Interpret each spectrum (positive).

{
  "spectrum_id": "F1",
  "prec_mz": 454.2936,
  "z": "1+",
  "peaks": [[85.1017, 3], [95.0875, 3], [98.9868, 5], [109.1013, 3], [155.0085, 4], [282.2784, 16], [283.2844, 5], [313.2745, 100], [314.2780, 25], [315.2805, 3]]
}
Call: Fragments are those of a lysophosphatidylethanolamine. Mass fits LPE 16:0, C21H44NO7P, as [M+H]+. Observed at 7.0 min.
Peak assignments: 313.2745 C19H37O3+ loss of C2H8NO4P

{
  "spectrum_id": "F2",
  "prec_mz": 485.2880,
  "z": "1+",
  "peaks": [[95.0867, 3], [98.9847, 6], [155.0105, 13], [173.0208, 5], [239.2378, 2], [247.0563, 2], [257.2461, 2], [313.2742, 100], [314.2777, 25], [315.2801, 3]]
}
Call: Lipid LPG 16:0 (C22H45O9P, [M+H]+), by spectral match. Class: lysophosphatidylglycerol. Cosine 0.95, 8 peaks. Observed at 7.1 min.
Peak assignments: 313.2742 C19H37O3+ loss of C3H9O6P; 239.2378 C16H31O+; 173.0208 C3H10O6P+; 155.0105 C3H8O5P+

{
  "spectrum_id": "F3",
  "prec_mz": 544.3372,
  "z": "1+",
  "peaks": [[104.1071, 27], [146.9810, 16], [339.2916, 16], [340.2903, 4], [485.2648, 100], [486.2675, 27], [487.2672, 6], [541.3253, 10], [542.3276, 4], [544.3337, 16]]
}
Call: C26H52NNaO7P+; most likely C26H52NO7P as [M+Na]+. No structure assigned. (p = 0.98). Observed at 7.2 min.
Peak assignments: 485.2648 C23H43NaO7P+ loss of C3H9N; 339.2916 C21H39O3+; 104.1071 C5H14NO+

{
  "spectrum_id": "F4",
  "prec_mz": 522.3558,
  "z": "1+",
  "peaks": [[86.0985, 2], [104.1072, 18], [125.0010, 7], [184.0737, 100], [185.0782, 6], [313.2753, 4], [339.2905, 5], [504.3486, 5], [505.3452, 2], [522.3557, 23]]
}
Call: Lipid: LPC 18:1 (C26H52NO7P, [M+H]+). Observed at 7.1 min.
Peak assignments: 522.3557 precursor; 504.3486 C26H51NO6P+ loss of H2O; 339.2905 C21H39O3+ loss of C5H14NO4P; 313.2753 C19H37O3+; 184.0737 C5H15NO4P+; 125.0010 C2H6O4P+; 104.1072 C5H14NO+

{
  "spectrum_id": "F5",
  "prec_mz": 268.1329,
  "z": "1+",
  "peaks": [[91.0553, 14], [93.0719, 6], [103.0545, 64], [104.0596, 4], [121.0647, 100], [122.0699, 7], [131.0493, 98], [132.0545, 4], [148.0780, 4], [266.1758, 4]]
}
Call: Ion formula C17H18NO2+; adduct and structure open. Class: Cinnamic acids and derivatives. (p = 1.00). Observed at 5.1 min.
Peak assignments: 131.0493 C9H7O+ loss of C8H11NO; 121.0647 C8H9O+ loss of C9H9NO; 103.0545 C8H7+ loss of C9H11NO2; 91.0553 C7H7+ loss of C10H11NO2

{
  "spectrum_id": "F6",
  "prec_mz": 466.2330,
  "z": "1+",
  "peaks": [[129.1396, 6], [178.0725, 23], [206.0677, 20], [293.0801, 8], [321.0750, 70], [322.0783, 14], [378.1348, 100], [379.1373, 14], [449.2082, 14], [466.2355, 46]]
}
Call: C26H32N3O5+; most likely C26H31N3O5 as [M+H]+. No structure assigned. (p = 0.94). Observed at 3.3 min.
Peak assignments: 466.2355 precursor; 449.2082 C26H29N2O5+ loss of NH3; 378.1348 C22H20NO5+ loss of C4H12N2; 321.0750 C17H11N3O4+•; 178.0725 C6H12NO5+; 129.1396 C7H17N2+
Possible structures for C26H31N3O5 [M+H]+ (probability): 18% COc1cc2ccc1Oc1cc(ccc1O)C=CC(=O)NCCCCNCCCNC(=O)C=C2; 16% COc1cc2ccc1C=CC(=O)NCCCCNCCCNC(=O)C=Cc1ccc(O)c(c1)O2; 66% something else

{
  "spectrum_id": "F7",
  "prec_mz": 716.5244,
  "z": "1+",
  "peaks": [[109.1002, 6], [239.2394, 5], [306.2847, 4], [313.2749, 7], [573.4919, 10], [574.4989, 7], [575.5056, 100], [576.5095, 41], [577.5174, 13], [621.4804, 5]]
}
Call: Lipid: PE 34:2 (C39H74NO8P, [M+H]+). Observed at 9.5 min.
Peak assignments: 575.5056 C37H67O4+ loss of C2H8NO4P; 574.4989 C33H69NO4P+ loss of C6H6O4; 573.4919 C37H65O4+ loss of C2H10NO4P; 313.2749 C19H37O3+

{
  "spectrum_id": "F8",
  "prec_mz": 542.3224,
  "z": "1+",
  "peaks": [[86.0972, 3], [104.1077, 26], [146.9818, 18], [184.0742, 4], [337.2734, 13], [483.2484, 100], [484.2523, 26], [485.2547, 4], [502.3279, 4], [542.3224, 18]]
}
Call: C26H50NNaO7P+; most likely C26H50NO7P as [M+Na]+. No structure assigned. Class: Glycerophospholipids. (p = 0.99). Observed at 6.8 min.
Peak assignments: 483.2484 C23H41NaO7P+ loss of C3H9N; 337.2734 C19H38NaO3+; 146.9818 C2H5NaO4P+; 104.1077 C5H14NO+

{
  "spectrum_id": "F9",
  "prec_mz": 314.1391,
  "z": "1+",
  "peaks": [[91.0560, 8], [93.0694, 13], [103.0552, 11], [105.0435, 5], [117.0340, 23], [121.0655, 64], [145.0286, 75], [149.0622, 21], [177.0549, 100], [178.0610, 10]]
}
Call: [M+H]+, C18H19NO4, COc1cc(C=CC(=O)NCCc2ccc(O)cc2)ccc1O, feruloyltyramine [level 2]. Compound class: Benzenoids > Phenols. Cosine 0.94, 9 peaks. Observed at 4.3 min.
Peak assignments: 177.0549 C10H9O3+ feruloyl acylium; 145.0286 C9H5O2+ loss of C9H15NO2; 121.0655 C8H9O+ loss of C10H11NO3; 117.0340 C8H5O+ loss of C10H15NO3; 103.0552 C8H7+; 93.0694 C7H9+

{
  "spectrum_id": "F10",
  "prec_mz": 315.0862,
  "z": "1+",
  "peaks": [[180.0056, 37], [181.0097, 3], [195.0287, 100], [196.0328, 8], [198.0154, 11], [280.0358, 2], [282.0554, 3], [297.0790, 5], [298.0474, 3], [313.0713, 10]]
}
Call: C17H15O6+; most likely C17H14O6 as [M+H]+. No structure assigned. (p = 0.94). Observed at 5.4 min.
Peak assignments: 195.0287 C9H7O5+ loss of C8H8O

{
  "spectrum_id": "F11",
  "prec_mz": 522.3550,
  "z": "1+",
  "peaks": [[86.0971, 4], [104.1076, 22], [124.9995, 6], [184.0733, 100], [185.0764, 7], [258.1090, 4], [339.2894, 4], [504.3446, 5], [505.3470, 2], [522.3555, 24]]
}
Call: Level 3: LPC 18:1 | C26H52NO7P | [M+H]+. Observed at 7.2 min.
Peak assignments: 522.3555 precursor; 184.0733 C5H15NO4P+; 124.9995 C2H6O4P+; 104.1076 C5H14NO+; 86.0971 C5H12N+

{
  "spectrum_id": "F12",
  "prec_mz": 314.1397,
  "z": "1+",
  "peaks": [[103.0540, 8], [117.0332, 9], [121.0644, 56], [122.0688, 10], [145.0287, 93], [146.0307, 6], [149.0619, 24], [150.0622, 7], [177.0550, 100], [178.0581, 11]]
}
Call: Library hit: feruloyltyramine; C18H19NO4; [M+H]+; COc1cc(C=CC(=O)NCCc2ccc(O)cc2)ccc1O. Belongs to Benzenoids > Phenols. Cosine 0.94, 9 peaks. Observed at 4.2 min.
Peak assignments: 177.0550 C10H9O3+ feruloyl acylium; 145.0287 C9H5O2+ loss of C9H15NO2; 121.0644 C8H9O+ loss of C10H11NO3; 117.0332 C8H5O+ loss of C10H15NO3; 103.0540 C8H7+

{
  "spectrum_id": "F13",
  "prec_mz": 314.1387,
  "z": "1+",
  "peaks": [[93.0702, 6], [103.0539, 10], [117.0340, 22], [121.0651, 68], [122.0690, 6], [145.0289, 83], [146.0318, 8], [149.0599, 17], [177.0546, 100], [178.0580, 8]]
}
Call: Level 2: feruloyltyramine | C18H19NO4 | [M+H]+ | c1(C=CC(=O)NCCc2ccc(O)cc2)ccc(O)c(OC)c1. Observed at 4.5 min.
Peak assignments: 177.0546 C10H9O3+ feruloyl acylium; 149.0599 C9H9O2+ loss of C9H11NO2; 145.0289 C9H5O2+ loss of C9H15NO2; 121.0651 C8H9O+ loss of C10H11NO3; 117.0340 C8H5O+ loss of C10H15NO3; 103.0539 C8H7+; 93.0702 C7H9+

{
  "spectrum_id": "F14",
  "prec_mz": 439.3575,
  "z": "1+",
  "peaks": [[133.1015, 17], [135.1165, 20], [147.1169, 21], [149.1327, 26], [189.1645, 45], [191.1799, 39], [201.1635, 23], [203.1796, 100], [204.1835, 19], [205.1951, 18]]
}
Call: Ion formula C30H47O2+; adduct and structure open. Class: Prenol lipids. (p = 1.00). Observed at 5.5 min.
Peak assignments: 205.1951 C15H25+; 203.1796 C15H23+; 191.1799 C14H23+; 189.1645 C14H21+; 149.1327 C11H17+; 147.1169 C11H15+; 135.1165 C10H15+; 133.1015 C10H13+

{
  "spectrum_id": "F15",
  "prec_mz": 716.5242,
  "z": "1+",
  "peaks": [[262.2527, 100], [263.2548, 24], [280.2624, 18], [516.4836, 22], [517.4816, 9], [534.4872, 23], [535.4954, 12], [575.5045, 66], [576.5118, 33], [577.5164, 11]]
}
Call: [M+H]+ of PE 34:2, C39H74NO8P (rule-based lipid annotation). Observed at 9.9 min.
Peak assignments: 576.5118 C33H71NO4P+ loss of C6H4O4; 575.5045 C37H67O4+ loss of C2H8NO4P

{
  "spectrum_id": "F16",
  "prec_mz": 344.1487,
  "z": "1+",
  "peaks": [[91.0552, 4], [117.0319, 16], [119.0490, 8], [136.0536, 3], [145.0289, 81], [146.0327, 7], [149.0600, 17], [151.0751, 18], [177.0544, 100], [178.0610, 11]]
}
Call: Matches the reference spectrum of n-feruloyl-3-methoxytyramine. Formula C19H21NO5, ion [M+H]+, structure COc1cc(C=CC(O)=NCCc2ccc(O)c(OC)c2)ccc1O. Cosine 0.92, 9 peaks. Observed at 4.3 min.
Peak assignments: 177.0544 C10H9O3+ loss of C9H13NO2; 151.0751 C9H11O2+ loss of C10H11NO3; 149.0600 C9H9O2+ loss of C10H13NO3; 145.0289 C9H5O2+ loss of C10H17NO3; 119.0490 C8H7O+

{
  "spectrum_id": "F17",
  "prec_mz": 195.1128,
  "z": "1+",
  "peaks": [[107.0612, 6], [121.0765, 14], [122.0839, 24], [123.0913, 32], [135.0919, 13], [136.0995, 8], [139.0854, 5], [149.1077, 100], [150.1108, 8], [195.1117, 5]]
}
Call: C10H15N2O2+; most likely C10H14N2O2 as [M+H]+. No structure assigned. Class: Diazines. (p = 0.96). Observed at 3.2 min.
Peak assignments: 195.1117 precursor; 149.1077 C9H13N2+ loss of CH2O2; 135.0919 C8H11N2+ loss of C2H4O2; 123.0913 C7H11N2+ loss of C3H4O2; 122.0839 C7H10N2+•; 121.0765 C7H9N2+ loss of C3H6O2; 107.0612 C6H7N2+ loss of C4H8O2
Possible structures for C10H14N2O2 [M+H]+ (probability): 10% 4-(5,6-dimethylpyrazin-2-yl)butanoic acid, Cc1ncc(CCCC(=O)O)nc1C; 7% Cc1cnc(C)c(CCCC(=O)O)n1 (in silico); 4% Cc1cnc(CCCC(=O)O)c(C)n1 (in silico); 79% something else

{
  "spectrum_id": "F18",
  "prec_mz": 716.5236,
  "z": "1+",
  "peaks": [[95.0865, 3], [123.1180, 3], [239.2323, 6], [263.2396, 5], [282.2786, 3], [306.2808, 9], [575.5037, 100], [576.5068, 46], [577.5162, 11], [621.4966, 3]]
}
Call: Fragments are those of a phosphatidylethanolamine. Mass fits PE 34:2, C39H74NO8P, as [M+H]+. Observed at 9.6 min.
Peak assignments: 575.5037 C37H67O4+ loss of C2H8NO4P; 306.2808 C20H36NO+

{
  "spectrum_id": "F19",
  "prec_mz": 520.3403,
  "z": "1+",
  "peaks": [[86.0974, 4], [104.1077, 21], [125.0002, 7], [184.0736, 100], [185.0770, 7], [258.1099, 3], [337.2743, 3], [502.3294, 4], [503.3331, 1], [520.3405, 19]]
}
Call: lysophosphatidylcholine; LPC 18:2; C26H50NO7P; [M+H]+. Observed at 6.8 min.
Peak assignments: 520.3405 precursor; 502.3294 C26H49NO6P+ loss of H2O; 184.0736 C5H15NO4P+; 125.0002 C2H6O4P+; 104.1077 C5H14NO+

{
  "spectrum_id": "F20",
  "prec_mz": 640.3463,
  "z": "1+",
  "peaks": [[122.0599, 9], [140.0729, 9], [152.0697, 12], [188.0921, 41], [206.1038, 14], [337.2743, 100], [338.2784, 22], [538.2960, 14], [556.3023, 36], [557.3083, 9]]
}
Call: C29H55NO12P+; most likely C29H54NO12P as [M+H]+. No structure assigned. Class: Glycerophospholipids. (p = 0.98). Observed at 6.6 min.
Peak assignments: 538.2960 C28H45NO7P+ loss of CH10O5; 337.2743 C21H37O3+; 206.1038 C8H16NO5+; 188.0921 C8H14NO4+; 122.0599 C7H8NO+
Possible structures for C29H54NO12P [M+H]+ (probability): 44% CCCCCC=CCC=CCCCCCCCC(=O)OCC(O)COP(=O)(O)OCCNCC1(O)OCC(O)C(O)C1O; 27% CCCCCC=CCC=CCCCCCCCC(=O)OC(CO)COP(=O)(O)OCCNCC1(O)OCC(O)C(O)C1O; 6% Hexosyl LPE 18:2, CCCCCC=CCC=CCCCCCCCC(=O)OC(CO)COP(=O)(O)OCCNC1OC(CO)C(O)C(O)C1O; 23% something else

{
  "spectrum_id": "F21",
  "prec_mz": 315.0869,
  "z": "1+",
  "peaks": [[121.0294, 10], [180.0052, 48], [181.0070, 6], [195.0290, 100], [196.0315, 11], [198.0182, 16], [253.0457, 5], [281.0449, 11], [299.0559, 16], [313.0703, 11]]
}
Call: C17H15O6+; most likely C17H14O6 as [M+H]+. No structure assigned. (p = 0.91). Observed at 5.4 min.
Peak assignments: 299.0559 C16H11O6+ loss of CH4; 281.0449 C16H9O5+ loss of CH6O; 195.0290 C9H7O5+ loss of C8H8O; 121.0294 C7H5O2+ loss of C10H10O4

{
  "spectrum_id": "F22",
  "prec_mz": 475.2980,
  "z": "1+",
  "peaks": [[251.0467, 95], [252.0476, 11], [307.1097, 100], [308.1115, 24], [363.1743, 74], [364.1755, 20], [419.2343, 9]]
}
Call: C28H44O4P+; most likely C28H43O4P as [M+H]+. No structure assigned. Class: Organic phosphoric acids and derivatives. (p = 0.90). Observed at 8.2 min.
Peak assignments: 363.1743 C20H28O4P+ loss of C8H16; 307.1097 C16H20O4P+ loss of C12H24
Possible structures for C28H43O4P [M+H]+ (probability): 30% bis(2,4-ditert-butylphenyl) hydrogen phosphate, CC(C)(C)c1ccc(OP(=O)(O)Oc2ccc(C(C)(C)C)cc2C(C)(C)C)c(C(C)(C)C)c1; 7% bis(2,6-ditert-butylphenyl) hydrogen phosphate, CC(C)(C)c1cccc(C(C)(C)C)c1OP(=O)(O)Oc1c(C(C)(C)C)cccc1C(C)(C)C; 4% CC(C)(C)CC(C)(C)c1ccc(OP(=O)(O)Oc2ccc(C(C)(C)CC(C)(C)C)cc2)cc1; 3% bis(3,5-ditert-butylphenyl) hydrogen phosphate, CC(C)(C)c1cc(OP(=O)(O)Oc2cc(C(C)(C)C)cc(C(C)(C)C)c2)cc(C(C)(C)C)c1; 56% something else

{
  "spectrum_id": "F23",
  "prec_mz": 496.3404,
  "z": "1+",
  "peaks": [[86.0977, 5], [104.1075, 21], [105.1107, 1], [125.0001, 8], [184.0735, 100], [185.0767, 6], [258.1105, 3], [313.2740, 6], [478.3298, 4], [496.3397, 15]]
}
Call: LPC 16:0, C24H50NO7P, [M+H]+; lysophosphatidylcholine by its class-specific fragments. Branching and the place of the chain on the backbone are not determined. Observed at 7.1 min.
Peak assignments: 496.3397 precursor; 313.2740 C19H37O3+ loss of C5H14NO4P; 184.0735 C5H15NO4P+; 125.0001 C2H6O4P+; 104.1075 C5H14NO+; 86.0977 C5H12N+

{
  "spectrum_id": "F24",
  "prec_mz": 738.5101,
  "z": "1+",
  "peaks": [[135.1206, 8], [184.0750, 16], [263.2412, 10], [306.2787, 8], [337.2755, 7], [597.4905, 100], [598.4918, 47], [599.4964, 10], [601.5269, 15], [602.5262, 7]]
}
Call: Ion formula C41H73NO8P+; adduct and structure open. (p = 1.00). Observed at 10.2 min.
Peak assignments: 597.4905 C39H65O4+ loss of C2H8NO4P; 337.2755 C21H37O3+; 184.0750 C5H15NO4P+

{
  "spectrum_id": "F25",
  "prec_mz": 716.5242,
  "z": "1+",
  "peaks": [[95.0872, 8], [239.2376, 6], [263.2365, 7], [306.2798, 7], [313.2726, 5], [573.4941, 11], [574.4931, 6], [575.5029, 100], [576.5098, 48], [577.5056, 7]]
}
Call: Fragments are those of a phosphatidylethanolamine. Mass fits PE 34:2, C39H74NO8P, as [M+H]+. Observed at 9.5 min.
Peak assignments: 306.2798 C20H36NO+; 239.2376 C16H31O+

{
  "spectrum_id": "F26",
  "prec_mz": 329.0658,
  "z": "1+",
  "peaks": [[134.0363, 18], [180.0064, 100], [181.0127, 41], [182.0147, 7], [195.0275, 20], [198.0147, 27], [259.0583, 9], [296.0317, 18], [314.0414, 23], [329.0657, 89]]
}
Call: C17H13O7+; most likely C17H12O7 as [M+H]+. No structure assigned. Class: Isoflavonoids. (p = 1.00). Observed at 4.7 min.
Peak assignments: 329.0657 precursor; 134.0363 C8H6O2+•
Possible structures for C17H12O7 [M+H]+ (probability): 15% COc1c2c(cc3occ(-c4ccc(O)cc4O)c(=O)c13)OCO2 (in silico); 4% 5,3'-Dihydroxy-2'-methoxy-6,7-methylenedioxyisoflavone, COc1c(O)cccc1-c1coc2cc3c(c(O)c2c1=O)OCO3; 81% something else

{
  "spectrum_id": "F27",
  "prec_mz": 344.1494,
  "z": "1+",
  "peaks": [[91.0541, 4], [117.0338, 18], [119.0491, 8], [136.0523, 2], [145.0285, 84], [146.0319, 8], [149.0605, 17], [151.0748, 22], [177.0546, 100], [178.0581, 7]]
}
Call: Neutral formula C19H21NO5 ([M+H]+); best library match n-feruloyl-3-methoxytyramine, SMILES COc1cc(C=CC(O)=NCCc2ccc(O)c(OC)c2)ccc1O. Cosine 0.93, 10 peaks. Observed at 4.5 min.
Peak assignments: 177.0546 C10H9O3+ loss of C9H13NO2; 149.0605 C9H9O2+ loss of C10H13NO3; 145.0285 C9H5O2+ loss of C10H17NO3; 119.0491 C8H7O+; 117.0338 C8H5O+

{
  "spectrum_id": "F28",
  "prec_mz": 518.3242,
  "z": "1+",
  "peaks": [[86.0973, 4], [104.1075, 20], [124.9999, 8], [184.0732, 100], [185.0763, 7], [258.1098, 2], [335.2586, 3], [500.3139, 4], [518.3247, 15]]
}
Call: Level 3: LPC 18:3 | C26H48NO7P | [M+H]+. Observed at 6.5 min.
Peak assignments: 518.3247 precursor; 184.0732 C5H15NO4P+; 124.9999 C2H6O4P+; 104.1075 C5H14NO+

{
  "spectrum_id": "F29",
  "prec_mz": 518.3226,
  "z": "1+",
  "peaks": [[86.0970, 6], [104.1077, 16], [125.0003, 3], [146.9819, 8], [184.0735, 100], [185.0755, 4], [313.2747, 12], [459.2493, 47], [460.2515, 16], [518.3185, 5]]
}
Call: Ion formula C24H50NNaO7P+; adduct and structure open. Class: Glycerophospholipids. (p = 1.00). Observed at 7.1 min.
Peak assignments: 518.3185 precursor; 459.2493 C21H41NaO7P+ loss of C3H9N; 313.2747 C19H37O3+; 146.9819 C2H5NaO4P+; 104.1077 C5H14NO+; 86.0970 C5H12N+

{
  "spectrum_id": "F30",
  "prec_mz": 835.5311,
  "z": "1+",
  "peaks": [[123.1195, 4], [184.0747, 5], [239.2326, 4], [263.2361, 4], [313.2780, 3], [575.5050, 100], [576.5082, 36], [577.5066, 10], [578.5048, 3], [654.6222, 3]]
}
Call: C43H80O13P+; most likely C43H79O13P as [M+H]+. No structure assigned. Class: Glycerophospholipids. (p = 0.96). Observed at 10.2 min.
Peak assignments: 575.5050 C37H67O4+

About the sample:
Source given for the study: food metagenome
Acquired on: maXis
Study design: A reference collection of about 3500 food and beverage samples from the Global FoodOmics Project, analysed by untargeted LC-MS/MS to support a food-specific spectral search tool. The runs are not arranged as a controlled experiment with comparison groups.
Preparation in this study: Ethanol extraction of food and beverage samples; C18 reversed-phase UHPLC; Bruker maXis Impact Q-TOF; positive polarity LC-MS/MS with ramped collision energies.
Extract: ethanol
Method: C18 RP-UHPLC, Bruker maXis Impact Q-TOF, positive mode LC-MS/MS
Material: food and beverage
Project: Global Foodomics dataset 3500
